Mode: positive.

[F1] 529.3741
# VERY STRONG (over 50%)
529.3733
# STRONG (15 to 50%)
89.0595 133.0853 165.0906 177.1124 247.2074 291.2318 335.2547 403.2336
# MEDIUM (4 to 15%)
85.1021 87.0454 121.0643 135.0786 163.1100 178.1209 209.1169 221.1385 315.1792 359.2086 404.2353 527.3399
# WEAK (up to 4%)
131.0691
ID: Likely formula C29H52O8 ([M+H]+, ion C29H53O8+). (p = 0.92). Elutes at 376 s.
Ranked candidates for C29H52O8 [M+H]+: 9% CCCCCCC(C)(C)c1ccc(OCCOCCOCCOCCOCCOCCOCCO)cc1; 8% CCCCCCCCCc1ccc(OCCOCCOCCOCCOCCOCCOCCO)cc1; 83% not listed

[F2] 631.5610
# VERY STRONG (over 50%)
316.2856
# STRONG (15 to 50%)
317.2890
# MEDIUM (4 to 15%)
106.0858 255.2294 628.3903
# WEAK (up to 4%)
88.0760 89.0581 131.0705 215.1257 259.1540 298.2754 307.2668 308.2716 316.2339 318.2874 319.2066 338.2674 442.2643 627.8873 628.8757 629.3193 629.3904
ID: Fragments: 316.2856 C18H38NO3+, 106.0858 C4H12NO2+. The ion is C36H75N2O6+. (p = 0.95). Elutes at 346 s.

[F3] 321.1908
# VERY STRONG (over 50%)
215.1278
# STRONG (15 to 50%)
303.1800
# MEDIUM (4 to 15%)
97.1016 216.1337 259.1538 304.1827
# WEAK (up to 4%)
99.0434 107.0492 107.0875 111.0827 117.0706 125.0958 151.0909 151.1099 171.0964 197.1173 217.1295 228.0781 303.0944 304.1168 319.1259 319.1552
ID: Main product ions: 303.1800 C15H27O6+, 259.1538 C13H23O5+, 215.1278 C11H19O4+. Likely formula C15H28O7 ([M+H]+, ion C15H29O7+). (p = 0.98). Elutes at 200 s.
Ranked candidates for C15H28O7 [M+H]+: 20% O=C(O)CCCCCCCC(=O)OCCOCCOCCO (in silico); 3% O=C(CCCCCCCC(=O)OCCOCCO)OCCO (in silico); 77% not listed

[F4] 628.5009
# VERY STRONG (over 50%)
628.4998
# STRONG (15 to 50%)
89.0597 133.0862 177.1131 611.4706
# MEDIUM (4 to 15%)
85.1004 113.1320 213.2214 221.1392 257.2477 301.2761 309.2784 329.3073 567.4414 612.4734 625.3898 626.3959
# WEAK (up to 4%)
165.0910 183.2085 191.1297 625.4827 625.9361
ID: Fragment formulas: 611.4706 C32H67O10+, 89.0597 C4H9O2+. The ion is C32H70NO10+. Class: Organooxygen compounds. (p = 0.93). Elutes at 425 s.

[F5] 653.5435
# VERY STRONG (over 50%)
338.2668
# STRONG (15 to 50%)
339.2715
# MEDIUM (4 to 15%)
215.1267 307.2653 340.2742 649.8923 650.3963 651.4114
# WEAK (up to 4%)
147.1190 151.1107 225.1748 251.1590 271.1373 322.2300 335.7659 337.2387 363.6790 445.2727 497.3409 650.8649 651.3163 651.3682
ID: The ion is C36H74N2NaO6+. Another ion of the same compound would help confirm this. (p = 0.94). Elutes at 346 s.

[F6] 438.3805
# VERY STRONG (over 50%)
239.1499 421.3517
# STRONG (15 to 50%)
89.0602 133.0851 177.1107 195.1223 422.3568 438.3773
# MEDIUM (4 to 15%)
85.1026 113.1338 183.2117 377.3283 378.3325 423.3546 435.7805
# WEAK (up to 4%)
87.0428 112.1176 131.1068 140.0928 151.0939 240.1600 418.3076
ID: Fragment formulas: 421.3517 C23H49O6+, 195.1223 C8H19O5+. Likely formula C23H48O6 ([M+NH4]+, ion C23H52NO6+). (p = 0.95). Elutes at 403 s.
Ranked candidates for C23H48O6 [M+NH4]+: 30% 2-[2-[2-[2-(2-tridecoxyethoxy)ethoxy]ethoxy]ethoxy]ethanol, CCCCCCCCCCCCCOCCOCCOCCOCCOCCO; 70% not listed

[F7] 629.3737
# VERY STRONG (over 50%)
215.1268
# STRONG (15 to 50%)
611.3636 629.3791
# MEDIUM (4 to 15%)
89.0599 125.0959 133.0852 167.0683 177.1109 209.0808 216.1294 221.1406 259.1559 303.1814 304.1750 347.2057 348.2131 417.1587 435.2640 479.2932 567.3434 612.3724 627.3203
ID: Main product ions: 611.3636 C29H55O13+, 347.2057 C17H31O7+, 215.1268 C11H19O4+, 209.0808 C11H13O4+, 133.0852 C6H13O3+, 89.0599 C4H9O2+. Likely formula C29H56O14 ([M+H]+, ion C29H57O14+). (p = 0.95). Elutes at 226 s.
Ranked candidates for C29H56O14 [M+H]+: 20% O=C(O)CCCCCCCC(=O)OCCOCCOCCOCCOCCOCCOCCOCCOCCOCCO (in silico); 80% not listed

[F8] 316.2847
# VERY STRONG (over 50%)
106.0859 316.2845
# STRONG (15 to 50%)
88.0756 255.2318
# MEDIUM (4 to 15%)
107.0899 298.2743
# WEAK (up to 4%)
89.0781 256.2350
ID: Main product ions: 298.2743 C18H36NO2+, 255.2318 C16H31O2+, 106.0859 C4H12NO2+, 88.0756 C4H10NO+. The ion is C18H38NO3+. Class: Fatty Acyls. (p = 1.00). Elutes at 347 s.

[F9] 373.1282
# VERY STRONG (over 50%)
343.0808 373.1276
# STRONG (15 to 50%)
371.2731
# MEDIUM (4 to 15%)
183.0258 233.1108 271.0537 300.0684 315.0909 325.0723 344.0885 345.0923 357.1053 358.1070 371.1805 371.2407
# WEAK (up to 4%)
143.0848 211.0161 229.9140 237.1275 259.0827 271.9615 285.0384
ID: Likely formula C20H20O7 ([M+H]+, ion C20H21O7+). Class: Flavonoids. (p = 0.96). Elutes at 289 s.
Ranked candidates for C20H20O7 [M+H]+: 26% Tangeritin, COc1ccc(-c2cc(=O)c3c(OC)c(OC)c(OC)c(OC)c3o2)cc1; 7% Auranetin, COc1ccc(-c2oc3c(OC)c(OC)c(OC)cc3c(=O)c2OC)cc1; 4% 3,4',5,6,8-Pentamethoxyflavone, COc1ccc(-c2oc3c(OC)cc(OC)c(OC)c3c(=O)c2OC)cc1; 63% not listed

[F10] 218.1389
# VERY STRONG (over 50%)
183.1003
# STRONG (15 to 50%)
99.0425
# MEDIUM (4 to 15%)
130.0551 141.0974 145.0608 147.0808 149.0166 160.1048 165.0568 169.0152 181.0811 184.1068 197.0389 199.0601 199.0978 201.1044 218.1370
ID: Assigned ions: 183.1003 C10H15O3+, 147.0808 C10H11O+. The ion is C10H20NO4+. (p = 0.90). Elutes at 74 s.

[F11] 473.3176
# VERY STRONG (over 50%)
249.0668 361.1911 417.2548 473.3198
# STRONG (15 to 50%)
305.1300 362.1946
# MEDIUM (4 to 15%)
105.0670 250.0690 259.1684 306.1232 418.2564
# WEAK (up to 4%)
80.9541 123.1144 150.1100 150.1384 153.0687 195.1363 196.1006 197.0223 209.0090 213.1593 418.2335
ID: Assigned ions: 361.1911 C21H30O3P+, 249.0668 C13H14O3P+. Likely formula C29H45O3P ([M+H]+, ion C29H46O3P+). (p = 0.90). Elutes at 492 s.
Ranked candidates for C29H45O3P [M+H]+: 25% CC(C)(C)c1ccc(OP(C)(=O)Oc2ccc(C(C)(C)C)cc2C(C)(C)C)c(C(C)(C)C)c1; 14% bis(2,4-ditert-butylphenyl) methyl phosphite, COP(Oc1ccc(C(C)(C)C)cc1C(C)(C)C)Oc1ccc(C(C)(C)C)cc1C(C)(C)C; 11% Cc1cc(C(C)(C)C)c(OP(O)Oc2ccc(C(C)(C)C)cc2C(C)(C)C)c(C(C)(C)C)c1; 50% not listed

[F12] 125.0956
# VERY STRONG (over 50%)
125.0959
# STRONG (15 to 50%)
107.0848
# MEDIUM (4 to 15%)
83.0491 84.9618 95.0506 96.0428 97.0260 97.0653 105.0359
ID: Fragment formulas: 107.0848 C8H11+, 97.0653 C6H9O+, 83.0491 C5H7O+. Likely formula C8H12O ([M+H]+, ion C8H13O+). (p = 0.96). Elutes at 47 s.
Ranked candidates for C8H12O [M+H]+: 33% 2-butylfuran, CCCCc1ccco1; 4% 2,3-Dimethyl-2-cyclohexen-1-one, CC1=C(C)C(=O)CCC1; 63% not listed

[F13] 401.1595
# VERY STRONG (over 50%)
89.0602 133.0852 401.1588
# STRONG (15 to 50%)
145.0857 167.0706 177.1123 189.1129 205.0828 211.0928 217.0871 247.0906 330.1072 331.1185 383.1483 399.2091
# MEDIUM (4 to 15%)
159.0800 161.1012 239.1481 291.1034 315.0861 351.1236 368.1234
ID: Fragment formulas: 133.0852 C6H13O3+, 89.0602 C4H9O2+. The ion is C22H25O7+. (p = 0.90). Elutes at 176 s.
Ranked candidates for C22H26O8 [M+H-H2O]+: 13% syringaresinol, COc1cc(C2OCC3C(c4cc(OC)c(O)c(OC)c4)OCC23)cc(OC)c1O; 87% not listed

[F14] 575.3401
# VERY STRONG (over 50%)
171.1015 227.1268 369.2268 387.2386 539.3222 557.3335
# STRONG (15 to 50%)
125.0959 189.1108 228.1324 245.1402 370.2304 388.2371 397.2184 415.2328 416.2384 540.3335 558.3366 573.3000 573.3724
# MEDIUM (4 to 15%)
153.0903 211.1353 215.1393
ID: Fragment formulas: 557.3335 C29H49O10+, 539.3222 C29H47O9+, 387.2386 C20H35O7+, 369.2268 C20H33O6+, 227.1268 C12H19O4+, 171.1015 C9H15O3+. Likely formula C29H50O11 ([M+H]+, ion C29H51O11+). (p = 0.93). Elutes at 301 s.

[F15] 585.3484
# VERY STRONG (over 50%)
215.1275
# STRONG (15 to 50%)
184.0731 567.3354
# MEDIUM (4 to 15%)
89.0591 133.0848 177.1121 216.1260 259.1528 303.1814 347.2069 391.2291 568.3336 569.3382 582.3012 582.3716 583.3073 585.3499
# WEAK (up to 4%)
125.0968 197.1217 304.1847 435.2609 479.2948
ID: Fragments: 567.3354 C27H51O12+, 347.2069 C17H31O7+, 215.1275 C11H19O4+, 133.0848 C6H13O3+. Likely formula C27H52O13 ([M+H]+, ion C27H53O13+). (p = 0.91). Elutes at 224 s.
Ranked candidates for C27H52O13 [M+H]+: 17% O=C(O)CCCCCCCC(=O)OCCOCCOCCOCCOCCOCCOCCOCCOCCO (in silico); 4% O=C(CCCCCCCC(=O)OCCOCCOCCOCCOCCO)OCCOCCOCCOCCO (in silico); 79% not listed

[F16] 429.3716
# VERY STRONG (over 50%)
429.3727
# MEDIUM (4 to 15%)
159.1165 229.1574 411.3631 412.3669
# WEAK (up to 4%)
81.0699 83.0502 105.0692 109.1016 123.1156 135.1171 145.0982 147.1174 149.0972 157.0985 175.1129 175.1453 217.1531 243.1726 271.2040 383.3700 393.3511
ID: Assigned ions: 411.3631 C29H47O+, 229.1574 C16H21O+, 159.1165 C12H15+. The ion is C29H49O2+. (p = 0.97). Elutes at 501 s.

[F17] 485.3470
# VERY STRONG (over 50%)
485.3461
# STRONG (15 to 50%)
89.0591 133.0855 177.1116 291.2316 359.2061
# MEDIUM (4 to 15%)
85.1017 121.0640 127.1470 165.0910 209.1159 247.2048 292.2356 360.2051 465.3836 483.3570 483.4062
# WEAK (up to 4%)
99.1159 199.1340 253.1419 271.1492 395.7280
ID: Fragments: 359.2061 C18H31O7+, 291.2316 C19H31O2+. Likely formula C27H48O7 ([M+H]+, ion C27H49O7+). Class: Benzene and substituted derivatives. (p = 0.91). Elutes at 378 s.
Ranked candidates for C27H48O7 [M+H]+: 26% CCCCCCC(C)(C)c1ccc(OCCOCCOCCOCCOCCOCCO)cc1; 5% CCCCCCCCCc1ccc(OCCOCCOCCOCCOCCOCCO)cc1; 69% not listed

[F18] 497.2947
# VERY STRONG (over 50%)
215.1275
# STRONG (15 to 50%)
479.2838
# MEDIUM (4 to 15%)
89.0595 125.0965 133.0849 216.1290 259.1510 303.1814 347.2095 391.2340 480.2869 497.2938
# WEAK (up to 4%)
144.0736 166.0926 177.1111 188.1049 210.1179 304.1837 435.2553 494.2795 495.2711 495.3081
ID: Peaks explained: 479.2838 C23H43O10+, 215.1275 C11H19O4+, 89.0595 C4H9O2+. Likely formula C23H44O11 ([M+H]+, ion C23H45O11+). (p = 0.93). Elutes at 218 s.
Ranked candidates for C23H44O11 [M+H]+: 17% O=C(O)CCCCCCCC(=O)OCCOCCOCCOCCOCCOCCOCCO (in silico); 83% not listed

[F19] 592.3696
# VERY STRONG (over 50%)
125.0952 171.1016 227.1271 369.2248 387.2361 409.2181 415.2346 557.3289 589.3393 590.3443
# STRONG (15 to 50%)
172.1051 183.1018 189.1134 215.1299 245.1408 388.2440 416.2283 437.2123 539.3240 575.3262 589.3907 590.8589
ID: Fragments: 387.2361 C20H35O7+, 227.1271 C12H19O4+. The ion is C29H54NO11+. (p = 0.96). Elutes at 299 s.

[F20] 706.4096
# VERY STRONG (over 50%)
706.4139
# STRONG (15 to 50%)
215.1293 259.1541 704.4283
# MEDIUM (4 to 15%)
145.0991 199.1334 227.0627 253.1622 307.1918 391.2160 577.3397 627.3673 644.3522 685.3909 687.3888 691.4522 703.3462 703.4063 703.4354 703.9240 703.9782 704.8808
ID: Unknown. Elutes at 298 s.

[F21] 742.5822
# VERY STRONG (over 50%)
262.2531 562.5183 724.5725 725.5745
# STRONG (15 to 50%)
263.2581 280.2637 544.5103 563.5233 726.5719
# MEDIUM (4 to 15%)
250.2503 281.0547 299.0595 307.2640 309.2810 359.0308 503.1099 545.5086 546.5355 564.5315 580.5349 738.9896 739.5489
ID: Peaks explained: 724.5725 C42H78NO8+, 562.5183 C36H68NO3+, 544.5103 C36H66NO2+, 262.2531 C18H32N+. Likely formula C42H79NO9 ([M+H]+, ion C42H80NO9+). Class: Sphingolipids. (p = 0.96). Elutes at 532 s.
